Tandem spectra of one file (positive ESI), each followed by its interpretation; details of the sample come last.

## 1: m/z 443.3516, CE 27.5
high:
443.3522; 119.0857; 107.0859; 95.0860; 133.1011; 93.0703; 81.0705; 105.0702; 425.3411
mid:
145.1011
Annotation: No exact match. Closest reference: Protopanaxatriol, CC(C)=CCCC(C)(O)C1CCC2(C)C1C(O)CC1C3(C)CCC(O)C(C)(C)C3C(O)CC12C ([M+H-2H2O]+ 441.3727), shifted by +1.9793 (+O -CH2). (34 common, 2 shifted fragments) Ion formula C29H47O3+. Treat the relationship as a lead only.
Fragment ions: 81.0705 C6H9+; 93.0703 C7H9+; 95.0860 C7H11+; 105.0702 C8H9+; 107.0859 C8H11+; 119.0857 C9H11+; 133.1011 C10H13+; 145.1011 C11H13+; 425.3411 C29H45O2+ (loss of H2O); 443.3522 C29H47O3+ (precursor)

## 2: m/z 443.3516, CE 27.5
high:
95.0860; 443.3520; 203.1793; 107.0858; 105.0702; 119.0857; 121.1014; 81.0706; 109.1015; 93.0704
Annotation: Level 3: related to the [M+H-H2O]+ ion of Asiatic Acid, CC1CCC2(C(=O)O)CCC3(C)C(=CCC4C5(C)CC(O)C(O)C(C)(CO)C5CCC43C)C2C1C, with -CO (-27.9949 Da). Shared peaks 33, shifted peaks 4. That gives C29H47O3+. The formula is firmer than the structure.
Fragment ions: 81.0706 C6H9+; 93.0704 C7H9+; 95.0860 C7H11+; 105.0702 C8H9+; 107.0858 C8H11+; 109.1015 C8H13+; 119.0857 C9H11+; 121.1014 C9H13+; 203.1793 C15H23+; 443.3520 C29H47O3+ (precursor)

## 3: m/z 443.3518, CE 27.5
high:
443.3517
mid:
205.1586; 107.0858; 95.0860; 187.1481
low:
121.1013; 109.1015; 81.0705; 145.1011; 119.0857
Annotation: Level 3: related to the [M+H-H2O]+ ion of Panaxatriol, CC1(C)CCCC(C)(C2CCC3(C)C2C(O)CC2C4(C)CCC(O)C(C)(C)C4C(O)CC23C)O1, with -CH4 (-16.0313 Da). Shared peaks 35, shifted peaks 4. Ion formula C29H47O3+. The link is tentative.
Fragment ions: 81.0705 C6H9+; 95.0860 C7H11+; 107.0858 C8H11+; 109.1015 C8H13+; 119.0857 C9H11+; 121.1013 C9H13+; 145.1011 C11H13+; 187.1481 C14H19+; 205.1586 C14H21O+; 443.3517 C29H47O3+ (precursor)

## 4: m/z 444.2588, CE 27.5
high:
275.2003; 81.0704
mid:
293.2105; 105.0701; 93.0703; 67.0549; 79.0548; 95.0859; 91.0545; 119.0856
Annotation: Likely formula C22H34O8 ([M+NH4]+, ion C22H38NO8+). (p = 0.93).
Fragment ions: 67.0549 C5H7+; 79.0548 C6H7+; 81.0704 C6H9+; 91.0545 C7H7+; 93.0703 C7H9+; 95.0859 C7H11+; 105.0701 C8H9+; 119.0856 C9H11+; 275.2003 C18H27O2+; 293.2105 C18H29O3+

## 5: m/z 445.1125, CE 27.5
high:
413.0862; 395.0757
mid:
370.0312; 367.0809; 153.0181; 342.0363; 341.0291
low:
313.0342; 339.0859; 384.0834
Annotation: Likely formula C22H20O10 ([M+H]+, ion C22H21O10+). (p = 0.83).
Fragment ions: 153.0181 C7H5O4+; 313.0342 C16H9O7+; 339.0859 C19H15O6+; 341.0291 C17H9O8+; 342.0363 C17H10O8+•; 367.0809 C20H15O7+ (loss of C2H6O3); 370.0312 C18H10O9+•; 395.0757 C21H15O8+ (loss of CH6O2); 413.0862 C21H17O9+ (loss of CH4O)

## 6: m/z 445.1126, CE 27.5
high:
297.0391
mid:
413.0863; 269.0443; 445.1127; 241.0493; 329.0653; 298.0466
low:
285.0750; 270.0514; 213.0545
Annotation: Composition C22H21O10+; not identified further. (p = 0.96).
Fragment ions: 213.0545 C13H9O3+; 241.0493 C14H9O4+; 269.0443 C15H9O5+; 285.0750 C16H13O5+; 297.0391 C16H9O6+; 298.0466 C16H10O6+•; 329.0653 C17H13O7+; 413.0863 C21H17O9+ (loss of CH4O); 445.1127 C22H21O10+ (precursor)

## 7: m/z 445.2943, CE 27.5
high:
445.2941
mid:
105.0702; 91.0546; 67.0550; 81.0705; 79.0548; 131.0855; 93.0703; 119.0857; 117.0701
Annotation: Composition C27H41O5+; not identified further. (p = 0.99).
Fragment ions: 67.0550 C5H7+; 79.0548 C6H7+; 81.0705 C6H9+; 91.0546 C7H7+; 93.0703 C7H9+; 105.0702 C8H9+; 117.0701 C9H9+; 119.0857 C9H11+; 131.0855 C10H11+; 445.2941 C27H41O5+ (precursor)

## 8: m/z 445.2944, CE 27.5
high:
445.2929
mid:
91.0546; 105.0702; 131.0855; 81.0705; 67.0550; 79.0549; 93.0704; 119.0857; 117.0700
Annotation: Composition C27H41O5+; not identified further. (p = 0.99).
Fragment ions: 67.0550 C5H7+; 79.0549 C6H7+; 81.0705 C6H9+; 91.0546 C7H7+; 93.0704 C7H9+; 105.0702 C8H9+; 117.0700 C9H9+; 119.0857 C9H11+; 131.0855 C10H11+; 445.2929 C27H41O5+ (precursor)

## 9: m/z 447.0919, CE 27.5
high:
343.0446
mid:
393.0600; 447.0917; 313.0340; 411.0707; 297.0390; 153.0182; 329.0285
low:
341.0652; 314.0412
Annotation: Composition C21H19O11+; not identified further. (p = 1.00).
Fragment ions: 153.0182 C7H5O4+; 297.0390 C16H9O6+; 313.0340 C16H9O7+; 329.0285 C16H9O8+; 341.0652 C18H13O7+; 343.0446 C17H11O8+; 393.0600 C21H13O8+ (loss of 3 H2O); 411.0707 C21H15O9+ (loss of 2 H2O); 447.0917 C21H19O11+ (precursor)

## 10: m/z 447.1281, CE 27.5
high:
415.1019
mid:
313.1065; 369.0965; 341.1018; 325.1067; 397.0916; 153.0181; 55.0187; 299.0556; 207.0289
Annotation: Likely formula C22H22O10 ([M+H]+, ion C22H23O10+). (p = 0.91).
Fragment ions: 55.0187 C3H3O+; 153.0181 C7H5O4+; 207.0289 C10H7O5+; 299.0556 C16H11O6+; 313.1065 C18H17O5+; 325.1067 C19H17O5+; 341.1018 C19H17O6+; 369.0965 C20H17O7+ (loss of C2H6O3); 397.0916 C21H17O8+ (loss of CH6O2); 415.1019 C21H19O9+ (loss of CH4O)

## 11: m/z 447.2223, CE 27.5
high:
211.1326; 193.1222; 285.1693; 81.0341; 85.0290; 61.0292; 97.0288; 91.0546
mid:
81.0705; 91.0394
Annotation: Composition C21H35O10+; not identified further. (p = 0.99).
Fragment ions: 61.0292 C2H5O2+; 81.0341 C5H5O+; 81.0705 C6H9+; 85.0290 C4H5O2+; 91.0394 C3H7O3+; 91.0546 C7H7+; 97.0288 C5H5O2+; 193.1222 C12H17O2+; 211.1326 C12H19O3+; 285.1693 C15H25O5+

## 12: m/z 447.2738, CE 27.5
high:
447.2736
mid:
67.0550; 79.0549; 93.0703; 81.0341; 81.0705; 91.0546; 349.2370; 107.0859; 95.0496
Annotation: Composition C26H39O6+; not identified further. (p = 0.99).
Fragment ions: 67.0550 C5H7+; 79.0549 C6H7+; 81.0341 C5H5O+; 81.0705 C6H9+; 91.0546 C7H7+; 93.0703 C7H9+; 95.0496 C6H7O+; 107.0859 C8H11+; 349.2370 C21H33O4+ (loss of C5H6O2); 447.2736 C26H39O6+ (precursor)

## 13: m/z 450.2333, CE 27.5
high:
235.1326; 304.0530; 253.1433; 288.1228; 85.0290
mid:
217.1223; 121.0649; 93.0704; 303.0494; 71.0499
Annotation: Composition C20H36NO10+; not identified further. (p = 0.99).
Fragment ions: 71.0499 C4H7O+; 85.0290 C4H5O2+; 93.0704 C7H9+; 121.0649 C8H9O+; 217.1223 C14H17O2+; 235.1326 C14H19O3+; 253.1433 C14H21O4+

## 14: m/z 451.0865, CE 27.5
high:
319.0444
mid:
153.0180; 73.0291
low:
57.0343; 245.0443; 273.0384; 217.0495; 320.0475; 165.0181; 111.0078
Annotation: Level 2: Myricetin-3-O-xyloside | C20H18O12 | [M+H]+ | O=c1c(OC2OCC(O)C(O)C2O)c(-c2cc(O)c(O)c(O)c2)oc2cc(O)cc(O)c12 Isomers are not excluded. Compound class: Phenylpropanoids and polyketides > Flavonoids.
Fragment ions: 73.0291 C3H5O2+; 111.0078 C5H3O3+; 153.0180 C7H5O4+; 165.0181 C8H5O4+; 217.0495 C12H9O4+; 245.0443 C13H9O5+; 319.0444 C15H11O8+

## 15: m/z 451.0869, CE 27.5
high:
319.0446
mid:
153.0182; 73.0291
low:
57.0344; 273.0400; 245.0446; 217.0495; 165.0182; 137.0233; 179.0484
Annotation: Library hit: Myricetin-3-O-xyloside; C20H18O12; [M+H]+; O=c1c(OC2OCC(O)C(O)C2O)c(-c2cc(O)c(O)c(O)c2)oc2cc(O)cc(O)c12. Isomers are not excluded. Class: Phenylpropanoids and polyketides > Flavonoids.
Fragment ions: 73.0291 C3H5O2+; 137.0233 C7H5O3+; 153.0182 C7H5O4+; 165.0182 C8H5O4+; 217.0495 C12H9O4+; 245.0446 C13H9O5+; 273.0400 C14H9O6+; 319.0446 C15H11O8+

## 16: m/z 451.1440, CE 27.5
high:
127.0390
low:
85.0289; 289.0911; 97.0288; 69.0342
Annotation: Composition C18H27O13+; not identified further. (p = 1.00).
Fragment ions: 85.0289 C4H5O2+; 127.0390 C6H7O3+

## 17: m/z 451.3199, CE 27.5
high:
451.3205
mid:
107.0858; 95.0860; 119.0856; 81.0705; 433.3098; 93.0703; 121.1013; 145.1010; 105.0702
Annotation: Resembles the [M+H-H2O]+ spectrum of enoxolone (CC1(C(=O)O)CCC2(C)CCC3(C)C(=CC(=O)C4C5(C)CCC(O)C(C)(C)C5CCC43C)C2C1, m/z 453.3363); the precursor differs by -H2. 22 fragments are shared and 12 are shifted. Ion formula C30H43O3+. The scaffold is a hypothesis.
Fragment ions: 81.0705 C6H9+; 93.0703 C7H9+; 95.0860 C7H11+; 105.0702 C8H9+; 107.0858 C8H11+; 119.0856 C9H11+; 121.1013 C9H13+; 145.1010 C11H13+; 433.3098 C30H41O2+ (loss of H2O); 451.3205 C30H43O3+ (precursor)

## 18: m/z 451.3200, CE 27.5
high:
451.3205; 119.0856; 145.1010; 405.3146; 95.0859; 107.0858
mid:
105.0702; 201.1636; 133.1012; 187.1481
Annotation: Composition C30H43O3+; not identified further. (p = 1.00).
Fragment ions: 95.0859 C7H11+; 105.0702 C8H9+; 107.0858 C8H11+; 119.0856 C9H11+; 133.1012 C10H13+; 145.1010 C11H13+; 187.1481 C14H19+; 201.1636 C15H21+; 405.3146 C29H41O+ (loss of CH2O2); 451.3205 C30H43O3+ (precursor)

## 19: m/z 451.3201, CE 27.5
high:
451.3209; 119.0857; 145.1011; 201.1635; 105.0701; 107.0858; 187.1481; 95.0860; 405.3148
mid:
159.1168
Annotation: Composition C30H43O3+; not identified further. Likely class: Prenol lipids. (p = 1.00).
Fragment ions: 95.0860 C7H11+; 105.0701 C8H9+; 107.0858 C8H11+; 119.0857 C9H11+; 145.1011 C11H13+; 159.1168 C12H15+; 187.1481 C14H19+; 201.1635 C15H21+; 405.3148 C29H41O+ (loss of CH2O2); 451.3209 C30H43O3+ (precursor)

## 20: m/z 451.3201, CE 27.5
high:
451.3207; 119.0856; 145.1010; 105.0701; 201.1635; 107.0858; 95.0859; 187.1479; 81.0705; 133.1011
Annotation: Level 3: related to the [M+H]+ ion of a known compound, CC1(C(=O)O)CCC2(C)CCC3(C)C(=C2C1)CC(=O)C1C2(C)CCC(=O)C(C)(C)C2CCC13C, with -H2O (-18.0106 Da). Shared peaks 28, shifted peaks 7. That gives C30H43O3+. Suggests water lost: an anhydro form, or an in-source dehydration ion of the same compound. The formula is firmer than the structure.
Fragment ions: 81.0705 C6H9+; 95.0859 C7H11+; 105.0701 C8H9+; 107.0858 C8H11+; 119.0856 C9H11+; 133.1011 C10H13+; 145.1010 C11H13+; 187.1479 C14H19+; 451.3207 C30H43O3+ (precursor)
